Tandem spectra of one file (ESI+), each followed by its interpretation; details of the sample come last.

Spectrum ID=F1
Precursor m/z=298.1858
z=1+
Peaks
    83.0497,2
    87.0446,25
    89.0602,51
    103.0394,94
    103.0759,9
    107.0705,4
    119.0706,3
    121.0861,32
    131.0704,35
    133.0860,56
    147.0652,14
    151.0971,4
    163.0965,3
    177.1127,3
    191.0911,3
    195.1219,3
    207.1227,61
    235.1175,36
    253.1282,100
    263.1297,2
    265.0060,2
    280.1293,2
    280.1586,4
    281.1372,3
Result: Likely formula C12H24O7 ([M+NH4]+, ion C12H28NO7+). RT 142 s.
Structure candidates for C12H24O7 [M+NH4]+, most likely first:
0.48 CCOC(=O)COCCOCCOCCOCCO
0.52 other
Annotated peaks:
253.1282: C10H21O7+ (loss of C2H7N)
235.1175: C10H19O6+ (loss of C2H9NO)
207.1227: C9H19O5+ (loss of C3H9NO2)
151.0971: C6H15O4+
147.0652: C6H11O4+
133.0860: C6H13O3+
131.0704: C6H11O3+
121.0861: C5H13O3+
107.0705: C4H11O3+
103.0759: C5H11O2+
103.0394: C4H7O3+
89.0602: C4H9O2+
87.0446: C4H7O2+

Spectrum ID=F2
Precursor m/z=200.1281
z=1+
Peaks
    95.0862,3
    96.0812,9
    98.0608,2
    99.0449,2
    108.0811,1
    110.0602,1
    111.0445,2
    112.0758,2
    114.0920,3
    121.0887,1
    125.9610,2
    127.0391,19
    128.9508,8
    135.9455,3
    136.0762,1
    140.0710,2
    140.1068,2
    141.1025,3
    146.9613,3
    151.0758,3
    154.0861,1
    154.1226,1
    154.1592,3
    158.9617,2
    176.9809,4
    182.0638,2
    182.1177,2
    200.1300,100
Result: Composition C10H18NO3+; not identified further. RT 143 s.
Annotated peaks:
200.1300: precursor
182.1177: C10H16NO2+ (loss of H2O)
154.1226: C9H16NO+ (loss of CH2O2)
154.0861: C8H12NO2+ (loss of C2H6O)
151.0758: C9H11O2+ (loss of CH7NO)
140.1068: C8H14NO+ (loss of C2H4O2)
140.0710: C7H10NO2+ (loss of C3H8O)
136.0762: C8H10NO+ (loss of C2H8O2)
127.0391: C6H7O3+ (loss of C4H11N)
114.0920: C6H12NO+ (loss of C4H6O2)
112.0758: C6H10NO+ (loss of C4H8O2)
111.0445: C6H7O2+ (loss of C4H11NO)
110.0602: C6H8NO+ (loss of C4H10O2)
108.0811: C7H10N+ (loss of C3H8O3)
99.0449: C5H7O2+
98.0608: C5H8NO+
96.0812: C6H10N+
95.0862: C7H11+

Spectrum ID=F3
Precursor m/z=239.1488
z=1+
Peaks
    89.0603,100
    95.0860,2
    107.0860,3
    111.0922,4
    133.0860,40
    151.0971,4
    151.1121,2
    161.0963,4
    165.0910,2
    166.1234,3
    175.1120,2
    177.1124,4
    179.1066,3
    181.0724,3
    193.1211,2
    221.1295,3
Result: Composition C10H23O6+; not identified further. Likely class: Organooxygen compounds. Possibly formed in the source. RT 149 s.
Annotated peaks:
133.0860: C6H13O3+
89.0603: C4H9O2+

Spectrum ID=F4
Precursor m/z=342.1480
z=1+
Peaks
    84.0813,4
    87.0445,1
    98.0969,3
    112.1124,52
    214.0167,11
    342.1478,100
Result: [M+H]+ of C15H23N3O4S: Sulpiride, CCN1CCCC1CNC(=O)c1cc(S(N)(=O)=O)ccc1OC. RT 155 s.
Structure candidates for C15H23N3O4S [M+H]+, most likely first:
0.97 Sulpiride, CCN1CCCC1CNC(=O)c1cc(S(N)(=O)=O)ccc1OC
0.03 other
Annotated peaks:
342.1478: precursor
214.0167: C8H8NO4S+
112.1124: C7H14N+
98.0969: C6H12N+
84.0813: C5H10N+

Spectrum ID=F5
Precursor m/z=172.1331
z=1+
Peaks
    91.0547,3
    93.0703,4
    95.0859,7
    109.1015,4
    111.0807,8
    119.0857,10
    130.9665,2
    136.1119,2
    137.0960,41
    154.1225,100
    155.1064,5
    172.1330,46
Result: Putatively gabapentin (C9H17NO2, [M+H]+): NCC1(CC(=O)O)CCCCC1 Stereochemistry is not determined. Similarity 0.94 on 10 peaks. RT 158 s.
Annotated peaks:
172.1330: precursor
155.1064: C9H15O2+ (loss of NH3)
154.1225: C9H16NO+ (loss of H2O)
137.0960: C9H13O+ (loss of H2O + NH3)
136.1119: C9H14N+ (loss of 2 H2O)
119.0857: C9H11+ (loss of 2 H2O + NH3)
109.1015: C8H13+ (loss of CH5NO2)
95.0859: C7H11+ (loss of C2H7NO2)
93.0703: C7H9+ (loss of C2H9NO2)
91.0547: C7H7+ (loss of C2H11NO2)

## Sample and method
Source given for the study: environmental samples
Acquired on: Q Exactive
Study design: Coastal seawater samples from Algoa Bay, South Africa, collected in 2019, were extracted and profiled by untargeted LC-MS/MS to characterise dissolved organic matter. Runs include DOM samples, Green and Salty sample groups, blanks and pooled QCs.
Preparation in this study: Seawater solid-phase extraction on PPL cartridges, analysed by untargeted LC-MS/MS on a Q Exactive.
Extract: PPL solid-phase extraction
Material: coastal sea water DOM
Dataset: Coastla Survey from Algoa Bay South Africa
